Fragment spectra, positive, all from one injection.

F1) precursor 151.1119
53.9400 21
57.0345 6 C3H5O+
58.0660 11
59.0739 14
67.0551 12 C5H7+
70.9426 6
71.9506 6
72.9380 12
79.0549 11 C6H7+
81.0705 26 C6H9+
87.9451 7
88.9529 13
89.0604 36
89.9405 6
90.9483 19
91.0548 14 C7H7+
93.0705 30 C7H9+
95.0497 14 C6H7O+
95.0861 18 C7H11+
97.0084 5
105.0704 36 C8H9+
105.9555 23
107.0860 100 C8H11+
107.9513 4
109.0652 77 C7H9O+
109.1016 30 C8H13+
115.9399 15
123.0439 6
123.0807 20 C8H11O+
123.1172 22 C9H15+
123.9657 23
132.9586 88
133.0651 27
133.1014 25 C10H13+
133.9503 89
151.1120 37 precursor
Identity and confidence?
Composition C10H15O+; not identified further. Observed at 6.1 min.

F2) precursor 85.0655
53.0031 5
55.0551 7 C4H7+
56.9657 66
57.0344 53 C3H5O+
57.0708 34 C4H9+
65.0394 17
67.0551 83 C5H7+
71.9527 8
85.0654 100 precursor
Best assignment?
C5H9O+; most likely C5H8O as [M+H]+. No structure assigned. Observed at 6.1 min.
Structure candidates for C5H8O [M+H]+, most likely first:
  0.42 Cyclopentanone, O=C1CCCC1
  0.58 not listed

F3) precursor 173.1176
55.0552 16 C4H7+
57.0344 10 C3H5O+
57.0709 22 C4H9+
67.0551 49 C5H7+
69.0707 22 C5H9+
71.0500 18 C4H7O+
71.0863 12 C5H11+
72.9380 11
81.0705 32 C6H9+
83.0499 13 C5H7O+
83.0863 14 C6H11+
85.0655 20 C5H9O+
89.0603 22 C4H9O2+
90.9484 27
93.0706 19 C7H9+
95.0861 89 C7H11+
97.0652 11 C6H9O+
101.0604 10 C5H9O2+
103.0757 14 C5H11O2+
109.0653 14 C7H9O+
109.1017 100 C8H13+
111.0446 28 C6H7O2+
113.0602 28 C6H9O2+
113.0967 10 C7H13O+
117.0914 11 C6H13O2+
127.0758 18 C7H11O2+
127.1119 12 C8H15O+
131.9510 19
136.9313 10
137.0963 19 C9H13O+
149.9614 43
154.9421 13
155.0705 29
155.1070 24 C9H15O2+
155.9746 13
167.9719 13
Identity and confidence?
Composition C9H17O3+; not identified further. Observed at 5.9 min.

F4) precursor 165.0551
59.0499 5
67.0549 5 C5H7+
74.0245 6
79.0548 3
81.0705 7 C6H9+
84.9604 10
89.0602 3
90.9482 7
91.0548 12 C7H7+
93.0704 5 C7H9+
95.0497 20 C6H7O+
95.0861 6
103.0548 3
105.0339 5 C7H5O+
105.0703 5
109.0650 7 C7H9O+
109.1015 19
116.9639 4
118.9430 7
119.0495 30 C8H7O+
119.0859 35
120.0814 5
121.0651 4
121.1016 3
123.0443 100 C7H7O2+
123.0804 4
129.0700 4
137.0596 10 C8H9O2+
137.0963 13
146.9742 7
147.0440 29 C9H7O2+
147.0806 12
147.1172 4
147.9659 4
149.0455 4
165.0549 13 precursor
What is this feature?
Composition C9H9O3+; not identified further. Observed at 6.7 min.

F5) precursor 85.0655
53.0032 9
55.0551 7 C4H7+
56.9658 60
57.0345 61 C3H5O+
57.0708 38 C4H9+
65.0395 18
67.0551 82 C5H7+
71.9528 7
85.0655 100 precursor
Best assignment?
C5H9O+; most likely C5H8O as [M+H]+. No structure assigned. Observed at 6.5 min.
Structure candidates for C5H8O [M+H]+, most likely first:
  0.42 Cyclopentanone, O=C1CCCC1
  0.58 not listed

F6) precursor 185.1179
55.0552 35 C4H7+
57.0345 18 C3H5O+
57.0709 27 C4H9+
69.0708 100 C5H9+
71.0500 22 C4H7O+
71.0864 20 C5H11+
79.0551 13 C6H7+
81.0706 28 C6H9+
83.0863 68 C6H11+
85.0654 23 C5H9O+
93.0705 27 C7H9+
95.0862 21 C7H11+
97.0654 25 C6H9O+
97.1018 46 C7H13+
107.0861 73 C8H11+
109.0653 18 C7H9O+
109.1014 14 C8H13+
111.0812 21 C7H11O+
111.1172 16 C8H15+
117.9802 41
121.1016 61 C9H13+
123.0809 12 C8H11O+
123.1174 12 C9H15+
125.0600 12 C7H9O2+
125.0965 23 C8H13O+
131.0020 30
139.0756 32 C8H11O2+
139.1121 49 C9H15O+
149.0124 37
149.0963 32 C10H13O+
149.1328 24
164.9850 19
166.9461 39
167.1071 51 C10H15O2+
167.1440 15
185.1172 19 precursor
Identity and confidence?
C10H17O3+; most likely C10H16O3 as [M+H]+. No structure assigned. Observed at 5.9 min.

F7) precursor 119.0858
55.0552 4 C4H7+
56.9431 21
57.0708 2
59.0500 3
61.0294 3
63.0086 3
72.9379 21
73.0292 2
74.0609 3
74.9536 11
79.0550 3
90.9483 28
91.0548 100 C7H7+
101.0603 2
119.0859 35 precursor
Identity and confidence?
Composition C9H11+; not identified further. Possibly formed in the source. Observed at 5.5 min.

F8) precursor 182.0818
55.9354 10
56.9432 3
71.9301 3
72.9379 10
90.9484 11
91.0549 6 C7H7+ benzyl/tropylium
95.0501 3
95.0861 2
97.9693 7
102.9484 2
105.0341 7 C7H5O+
105.9354 11
107.9510 3
113.9641 51
117.9717 4
118.9429 5
119.0496 16 C8H7O+
121.0651 3
123.0445 33 C7H7O2+
123.0809 3
123.9459 4
131.9747 9
135.9456 9
136.0760 100 C8H10NO+ tyrosine immonium
141.9591 12
145.9303 3
147.0444 21 C9H7O2+
153.9566 3
154.0726 5
159.9695 8
163.9406 34
163.9768 5
164.0347 2
165.0550 56 C9H9O3+
166.9460 4
182.0820 5 precursor
What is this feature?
C9H11NO3, seen as [M+H]+; assigned to Tyrosine, NC(Cc1ccc(O)cc1)C(=O)O. Observed at 7.1 min.
Structure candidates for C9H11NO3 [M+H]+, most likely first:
  0.90 Tyrosine, NC(Cc1ccc(O)cc1)C(=O)O
  0.10 not listed

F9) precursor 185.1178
55.0552 36 C4H7+
57.0709 23 C4H9+
69.0707 100 C5H9+
71.0499 21 C4H7O+
71.0863 17 C5H11+
79.0549 16 C6H7+
81.0706 23 C6H9+
83.0862 60 C6H11+
85.0654 23 C5H9O+
93.0702 24 C7H9+
95.0859 21 C7H11+
97.0654 25 C6H9O+
97.1017 54 C7H13+
107.0860 69 C8H11+
109.0652 22 C7H9O+
109.1019 15 C8H13+
111.0808 22 C7H11O+
111.1174 16 C8H15+
114.9565 33
115.9647 17
116.9722 30
117.9802 94
121.1015 57 C9H13+
125.0599 20 C7H9O2+
125.0962 23 C8H13O+
131.0016 26
139.0758 24 C8H11O2+
139.1120 36 C9H15O+
149.0126 31
149.0963 25 C10H13O+
149.1323 27
161.9701 17
166.9460 47
167.1069 49 C10H15O2+
167.1433 17
185.1163 15 precursor
Identity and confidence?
C10H17O3+; most likely C10H16O3 as [M+H]+. No structure assigned. Observed at 6.6 min.

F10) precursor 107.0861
70.9427 3
70.9805 2
71.9301 31
72.9379 12
79.0549 100 C6H7+
80.0582 2
81.0706 16 C6H9+
88.9529 5
88.9909 4
89.0604 3
89.9405 35
90.9483 3
91.0548 11 C7H7+
95.0498 8
97.0082 3
105.0452 4
105.0703 5
107.0860 10 precursor
Annotation?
Composition C8H11+; not identified further. Possibly formed in the source. Observed at 5.8 min.

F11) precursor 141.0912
55.0552 10 C4H7+
56.9431 9
57.0345 24 C3H5O+
57.0708 13 C4H9+
59.0502 4 C3H7O+
67.0551 40 C5H7+
69.0707 6 C5H9+
71.0500 18 C4H7O+
71.0864 8 C5H11+
72.0454 4
72.9380 8
79.0550 14 C6H7+
81.0342 6 C5H5O+
81.0706 70 C6H9+
83.0499 5 C5H7O+
83.0862 13 C6H11+
85.0292 10 C4H5O2+
85.0655 9 C5H9O+
93.0705 6 C7H9+
95.0497 28 C6H7O+
95.0861 100 C7H11+
97.0653 17 C6H9O+
97.9693 5
99.0447 14 C5H7O2+
99.0557 8
99.0809 8 C6H11O+
113.0605 4 C6H9O2+
113.0967 6 C7H13O+
113.9641 29
123.0085 3
123.0449 8
123.0808 26 C8H11O+
123.1172 27
126.9722 5
131.9745 6
141.0913 26 precursor
Annotation?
C8H13O2+; most likely C8H12O2 as [M+H]+. No structure assigned. Observed at 6.3 min.

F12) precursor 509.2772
58.0660 3
70.0660 10 C4H8N+
72.0816 5 C4H10N+
84.0451 5 C4H6NO+
84.0815 11 C5H10N+
86.0607 2
86.0971 3
96.0450 2
110.0717 4
110.0970 2
112.1125 45 C7H14N+
116.0711 5 C5H10NO2+
126.0553 7 C6H8NO2+
129.1019 3
129.1389 100 C7H17N2+
138.0553 9 C7H8NO2+
144.0658 3
155.1182 5 C8H15N2O+
168.0660 3
281.0816 3
307.0608 4
363.1349 3
364.1185 44 C21H18NO5+
366.1340 3
381.1450 4
421.1765 4
435.1925 44 C25H27N2O5+
436.1943 3
438.2026 2
452.2190 4
492.2505 23 C28H34N3O5+
509.2772 79 precursor
What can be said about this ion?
C28H37N4O5+; most likely C28H36N4O5 as [M+H]+. No structure assigned. Observed at 7.3 min.

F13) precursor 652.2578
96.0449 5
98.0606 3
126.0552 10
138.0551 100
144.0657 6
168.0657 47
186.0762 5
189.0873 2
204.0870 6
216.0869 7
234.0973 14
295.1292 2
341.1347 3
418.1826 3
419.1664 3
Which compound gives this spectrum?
Not annotated. Observed at 7.6 min.

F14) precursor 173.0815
55.0552 13 C4H7+
57.0344 10 C3H5O+
57.0708 17 C4H9+
67.0551 48 C5H7+
69.0707 24 C5H9+
71.0500 20 C4H7O+
71.0864 13 C5H11+
72.9380 23
81.0706 28 C6H9+
83.0499 12 C5H7O+
83.0863 10 C6H11+
85.0655 18 C5H9O+
89.0603 15 C4H9O2+
90.9483 50
95.0497 14 C6H7O+
95.0861 67 C7H11+
99.0443 9 C5H7O2+
99.0810 11 C6H11O+
101.0603 10 C5H9O2+
109.0652 29 C7H9O+
109.1017 75
111.0445 24 C6H7O2+
111.9850 10
113.0602 26 C6H9O2+
127.0756 19 C7H11O2+
127.1123 10
131.9511 25
132.9589 10
137.0600 40 C8H9O2+
137.0963 12
149.9615 68
155.0705 100 C8H11O3+
155.1062 15
155.9744 16
167.9720 18
173.0808 54 precursor
Annotation?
Composition C8H13O4+; not identified further. Possibly formed in the source. Observed at 6.9 min.

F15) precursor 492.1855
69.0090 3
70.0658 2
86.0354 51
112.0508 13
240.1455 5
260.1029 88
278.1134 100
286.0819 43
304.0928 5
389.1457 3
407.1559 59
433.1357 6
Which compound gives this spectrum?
Unknown. Observed at 7.5 min.

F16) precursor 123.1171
55.0551 3
55.9353 5
57.0708 2
67.0551 19 C5H7+
68.9830 12
69.9348 4
73.9458 8
77.0394 3
79.0550 100 C6H7+
80.0502 2
80.0583 3
81.0706 50 C6H9+
84.9605 2
86.9463 4
86.9562 4
86.9934 31
87.9452 25
95.0498 31
95.0862 13 C7H11+
96.0451 3
105.0038 38
105.0340 16
105.0445 4
105.9354 4
105.9556 17
106.0049 2
113.9988 2
123.1172 19 precursor
Annotation?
Composition C9H15+; not identified further. This ion alone may not settle the call. Observed at 6.2 min.

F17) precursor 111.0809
53.0395 5 C4H5+
55.0188 19 C3H3O+
55.0552 64 C4H7+
56.9657 23
57.0343 4 C3H5O+
65.0394 6 C5H5+
66.0051 3
67.0551 19 C5H7+
69.0343 6 C4H5O+
69.0707 81 C5H9+
74.9316 3
74.9381 2
74.9761 2
75.0104 28
75.0269 8
77.0393 3 C6H5+
79.0185 3
81.0707 6 C6H9+
83.0498 57 C5H7O+
83.0862 9 C6H11+
84.0156 74
88.0048 14
90.0155 4
91.0548 31
93.0208 19
93.0342 10
93.0704 49 C7H9+
95.0497 13 C6H7O+
97.0101 4
105.0453 4
111.0809 100 precursor
Best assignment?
Composition C7H11O+; not identified further. Observed at 6.3 min.

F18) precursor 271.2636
55.0551 15 C4H7+
57.0709 100 C4H9+
59.0500 5 C3H7O+
67.0551 5 C5H7+
69.0708 35 C5H9+
70.0657 5
71.0499 5 C4H7O+
71.0864 94 C5H11+
73.0655 7 C4H9O+
81.0707 13 C6H9+
83.0502 5 C5H7O+
83.0862 31 C6H11+
85.1019 59 C6H13+
89.0605 27
95.0864 23 C7H11+
97.0654 6 C6H9O+
97.1018 23 C7H13+
101.0602 7 C5H9O2+
103.0759 76 C5H11O2+
107.0860 6 C8H11+
111.0805 5 C7H11O+
111.1175 5 C8H15+
116.0710 12
117.0915 39 C6H13O2+
121.1018 13 C9H13+
125.0963 5 C8H13O+
131.1071 12 C7H15O2+
135.1173 17 C10H15+
145.1223 6 C8H17O2+
149.0128 5
153.1284 5
225.9473 5
229.2164 29 C14H29O2+
252.9163 6
253.0939 6
271.2643 92 precursor
Best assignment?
C17H35O2+; most likely C17H34O2 as [M+H]+. No structure assigned. Observed at 5.9 min.
Structure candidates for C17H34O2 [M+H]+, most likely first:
  0.38 Methyl hexadecanoate, CCCCCCCCCCCCCCCC(=O)OC
  0.62 not listed

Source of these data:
Source given for the study: C57BL/6
Instrument: Q-Exactive
Study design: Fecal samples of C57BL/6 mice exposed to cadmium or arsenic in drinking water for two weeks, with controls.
Method: nanoLC Q-Exactive positive DDA
Title: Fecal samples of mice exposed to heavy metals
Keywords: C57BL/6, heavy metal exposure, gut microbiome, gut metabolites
